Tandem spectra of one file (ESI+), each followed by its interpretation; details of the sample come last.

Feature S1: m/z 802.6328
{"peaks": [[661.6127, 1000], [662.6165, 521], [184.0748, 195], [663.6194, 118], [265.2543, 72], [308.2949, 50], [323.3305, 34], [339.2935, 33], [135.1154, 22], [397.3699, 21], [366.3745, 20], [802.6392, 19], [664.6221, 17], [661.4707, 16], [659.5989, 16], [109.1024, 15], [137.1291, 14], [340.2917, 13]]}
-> Ion formula C45H89NO8P+; adduct and structure open. Likely class: Glycerophospholipids. Estimated probability 0.99. Retention time: 9.5 min.
Peak formulas, by exact mass: m/z 802.6392 C45H89NO8P+ precursor | m/z 661.6127 C43H81O4+ | m/z 308.2949 C20H38NO+ | m/z 184.0748 C12H10NO+

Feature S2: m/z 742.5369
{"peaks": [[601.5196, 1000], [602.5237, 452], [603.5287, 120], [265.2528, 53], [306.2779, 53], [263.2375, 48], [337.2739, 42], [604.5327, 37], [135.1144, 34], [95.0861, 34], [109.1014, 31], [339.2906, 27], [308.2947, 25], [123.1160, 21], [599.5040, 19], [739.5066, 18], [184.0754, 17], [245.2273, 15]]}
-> Lipid: PE 36:3 (C41H76NO8P, [M+H]+). Retention time: 9.5 min.
Peak formulas, by exact mass: m/z 601.5196 C39H69O4+ | m/z 337.2739 C21H37O3+ | m/z 306.2779 C20H36NO+ | m/z 265.2528 C18H33O+ | m/z 263.2375 C18H31O+

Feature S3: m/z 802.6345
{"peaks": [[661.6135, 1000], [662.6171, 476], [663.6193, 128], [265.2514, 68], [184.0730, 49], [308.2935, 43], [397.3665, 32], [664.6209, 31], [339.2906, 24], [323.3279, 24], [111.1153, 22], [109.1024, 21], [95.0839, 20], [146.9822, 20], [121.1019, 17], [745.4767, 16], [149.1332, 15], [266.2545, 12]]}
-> Ion C45H89NO8P+, likely [M+H]+ of C45H88NO8P; structure open. Likely class: Glycerophospholipids. Estimated probability 0.96. Retention time: 9.9 min.
Peak formulas, by exact mass: m/z 661.6135 C43H81O4+ | m/z 308.2935 C20H38NO+ | m/z 265.2514 C18H33O+ | m/z 184.0730 C5H15NO4P+

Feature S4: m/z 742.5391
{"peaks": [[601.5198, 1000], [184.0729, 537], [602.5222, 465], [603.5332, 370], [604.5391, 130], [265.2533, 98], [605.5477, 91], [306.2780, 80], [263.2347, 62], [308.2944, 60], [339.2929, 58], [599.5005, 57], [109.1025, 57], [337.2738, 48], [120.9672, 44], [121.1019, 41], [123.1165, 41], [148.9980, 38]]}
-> Ion formula C41H77NO8P+; adduct and structure open. Likely class: Glycerophospholipids. Estimated probability 0.99. Retention time: 10.0 min.
Peak formulas, by exact mass: m/z 605.5477 C39H73O4+ | m/z 603.5332 C39H71O4+ | m/z 601.5198 C39H69O4+ | m/z 599.5005 C39H67O4+ | m/z 337.2738 C21H37O3+ | m/z 308.2944 C20H38NO+ | m/z 306.2780 C20H36NO+ | m/z 265.2533 C18H33O+ | m/z 184.0729 C5H15NO4P+ | m/z 123.1165 C9H15+ | m/z 121.1019 C9H13+

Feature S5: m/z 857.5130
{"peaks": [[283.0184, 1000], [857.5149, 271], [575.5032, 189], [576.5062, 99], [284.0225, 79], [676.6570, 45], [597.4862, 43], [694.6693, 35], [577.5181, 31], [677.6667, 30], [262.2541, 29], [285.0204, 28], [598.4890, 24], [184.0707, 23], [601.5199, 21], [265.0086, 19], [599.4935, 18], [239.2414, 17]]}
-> Ion C43H79NaO13P+, likely [M+Na]+ of C43H79O13P; structure open. Likely class: Glycerophospholipids. Estimated probability 0.97. Retention time: 10.2 min.
Peak formulas, by exact mass: m/z 857.5149 C43H79NaO13P+ precursor | m/z 283.0184 C6H13NaO9P+

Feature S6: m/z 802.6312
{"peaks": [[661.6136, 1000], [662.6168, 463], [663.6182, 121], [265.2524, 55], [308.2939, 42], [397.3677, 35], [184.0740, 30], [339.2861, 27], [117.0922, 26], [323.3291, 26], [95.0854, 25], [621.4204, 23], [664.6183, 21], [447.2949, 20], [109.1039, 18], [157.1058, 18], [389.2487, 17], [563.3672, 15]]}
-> Level 3: PE 40:1 | C45H88NO8P | [M+H]+. Sum composition; the individual chains are not resolved. Retention time: 10.3 min.
Peak formulas, by exact mass: m/z 661.6136 C43H81O4+ | m/z 308.2939 C20H38NO+ | m/z 265.2524 C18H33O+

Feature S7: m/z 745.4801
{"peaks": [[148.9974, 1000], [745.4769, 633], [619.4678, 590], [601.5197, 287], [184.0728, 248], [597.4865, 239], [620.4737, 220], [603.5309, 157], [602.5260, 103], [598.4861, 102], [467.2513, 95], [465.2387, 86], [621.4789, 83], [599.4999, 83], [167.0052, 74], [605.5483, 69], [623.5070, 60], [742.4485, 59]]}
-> Ion C41H71NaO8P+, likely [M+Na]+ of C41H71O8P; structure open. Estimated probability 0.92. Retention time: 10.5 min.
Peak formulas, by exact mass: m/z 745.4769 C41H71NaO8P+ precursor | m/z 603.5309 C39H71O4+ | m/z 601.5197 C39H69O4+ | m/z 467.2513 C23H41NaO6P+ | m/z 184.0728 C9H12O4+• | m/z 148.9974 C2H7NaO4P+
Candidates for C41H71O8P [M+Na]+, with the chance of each: CCC=CCC=CCC=CCCCCCCCC(=O)OC(COC(=O)CCCCCCCC=CCC=CCCCCC)COP(=O)(O)OCC, p=0.30 | none of these, p=0.70

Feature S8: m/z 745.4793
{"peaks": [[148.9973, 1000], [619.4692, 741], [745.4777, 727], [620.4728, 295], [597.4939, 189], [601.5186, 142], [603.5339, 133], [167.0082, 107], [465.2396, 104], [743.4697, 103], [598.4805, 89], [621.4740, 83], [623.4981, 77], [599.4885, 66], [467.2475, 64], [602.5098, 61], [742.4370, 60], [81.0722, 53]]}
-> Ion C41H71NaO8P+, likely [M+Na]+ of C41H71O8P; structure open. Likely class: Glycerophospholipids. Estimated probability 0.93. Retention time: 11.1 min.
Peak formulas, by exact mass: m/z 745.4777 C41H71NaO8P+ precursor | m/z 623.4981 C39H68NaO4+ | m/z 603.5339 C39H71O4+ | m/z 167.0082 C2H9NaO5P+ | m/z 148.9973 C2H7NaO4P+
Candidates for C41H71O8P [M+Na]+, with the chance of each: CCC=CCC=CCC=CCCCCCCCC(=O)OC(COC(=O)CCCCCCCC=CCC=CCCCCC)COP(=O)(O)OCC, p=0.30 | none of these, p=0.70

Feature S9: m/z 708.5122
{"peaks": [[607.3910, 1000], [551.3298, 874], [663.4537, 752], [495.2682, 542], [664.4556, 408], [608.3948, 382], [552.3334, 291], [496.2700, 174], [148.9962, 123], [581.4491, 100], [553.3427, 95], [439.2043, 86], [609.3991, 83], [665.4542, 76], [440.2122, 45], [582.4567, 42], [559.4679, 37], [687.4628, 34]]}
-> Not annotated. Retention time: 11.8 min.

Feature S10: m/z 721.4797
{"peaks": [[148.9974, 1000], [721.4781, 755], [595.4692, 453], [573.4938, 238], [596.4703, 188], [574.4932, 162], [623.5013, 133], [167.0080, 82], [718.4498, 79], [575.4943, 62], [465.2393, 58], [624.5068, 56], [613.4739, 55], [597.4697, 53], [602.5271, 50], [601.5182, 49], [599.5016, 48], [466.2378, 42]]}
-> Ion C39H71NaO8P+, likely [M+Na]+ of C39H71O8P; structure open. Likely class: Glycerophospholipids. Estimated probability 0.95. Retention time: 12.4 min.
Peak formulas, by exact mass: m/z 721.4781 C39H71NaO8P+ precursor | m/z 623.5013 C39H68NaO4+ | m/z 613.4739 C37H67NaO3P+ | m/z 601.5182 C37H70NaO4+ | m/z 599.5016 C37H68NaO4+ | m/z 465.2393 C23H39NaO6P+ | m/z 167.0080 C2H9NaO5P+ | m/z 148.9974 C2H7NaO4P+
Candidates for C39H71O8P [M+Na]+, with the chance of each: CCC=CCC=CCC=CCCCCCCCC(=O)OC(COC(=O)CCCCCCCCCCCCCCC)COP(=O)(O)OCC, p=0.30 | CCC=CCC=CCC=CCCCCCCCC(=O)OCC(COP(=O)(O)OCC)OC(=O)CCCCCCCCCCCCCCC (in silico), p=0.06 | CCCCC=CCCCCCCCC(=O)OCC(COP(=O)(O)OCC)OC(=O)CCCCCCCCCC=CCC=CCCCCC, p=0.05 | none of these, p=0.59

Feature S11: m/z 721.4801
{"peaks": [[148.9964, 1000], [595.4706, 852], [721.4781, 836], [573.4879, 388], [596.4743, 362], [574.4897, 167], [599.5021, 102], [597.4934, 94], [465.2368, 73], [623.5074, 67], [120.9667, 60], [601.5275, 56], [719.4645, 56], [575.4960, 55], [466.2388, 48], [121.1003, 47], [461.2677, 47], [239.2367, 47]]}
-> Ion C39H71NaO8P+, likely [M+Na]+ of C39H71O8P; structure open. Likely class: Glycerophospholipids. Estimated probability 0.97. Retention time: 12.9 min.
Peak formulas, by exact mass: m/z 721.4781 C39H71NaO8P+ precursor | m/z 599.5021 C37H68NaO4+ | m/z 465.2368 C23H39NaO6P+ | m/z 461.2677 C23H42O7P+ | m/z 239.2367 C16H31O+ | m/z 148.9964 C2H7NaO4P+ | m/z 121.1003 C9H13+
Candidates for C39H71O8P [M+Na]+, with the chance of each: CCC=CCC=CCC=CCCCCCCCC(=O)OC(COC(=O)CCCCCCCCCCCCCCC)COP(=O)(O)OCC, p=0.30 | CCC=CCC=CCC=CCCCCCCCC(=O)OCC(COP(=O)(O)OCC)OC(=O)CCCCCCCCCCCCCCC (in silico), p=0.06 | CCCCC=CCCCCCCCC(=O)OCC(COP(=O)(O)OCC)OC(=O)CCCCCCCCCC=CCC=CCCCCC, p=0.05 | none of these, p=0.59

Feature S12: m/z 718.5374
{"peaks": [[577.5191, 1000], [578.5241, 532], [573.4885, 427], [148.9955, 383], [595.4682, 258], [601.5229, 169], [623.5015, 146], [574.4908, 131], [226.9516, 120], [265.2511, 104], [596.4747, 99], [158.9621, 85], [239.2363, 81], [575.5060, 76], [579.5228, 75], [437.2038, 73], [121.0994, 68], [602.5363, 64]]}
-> Level 3: PE 34:1 | C39H76NO8P | [M+H]+. Retention time: 13.1 min.
Peak formulas, by exact mass: m/z 623.5015 C34H72O7P+ | m/z 595.4682 C32H68O7P+ | m/z 578.5241 C33H73NO4P+ | m/z 577.5191 C37H69O4+ | m/z 575.5060 C37H67O4+ | m/z 573.4885 C37H65O4+ | m/z 265.2511 C18H33O+ | m/z 239.2363 C16H31O+

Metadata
Acquired on: maXis
Run type: blank
Method: C18 RP-UHPLC positive maXis
Dataset: GFOP - Food - Plate16 fruit/veg
Tags: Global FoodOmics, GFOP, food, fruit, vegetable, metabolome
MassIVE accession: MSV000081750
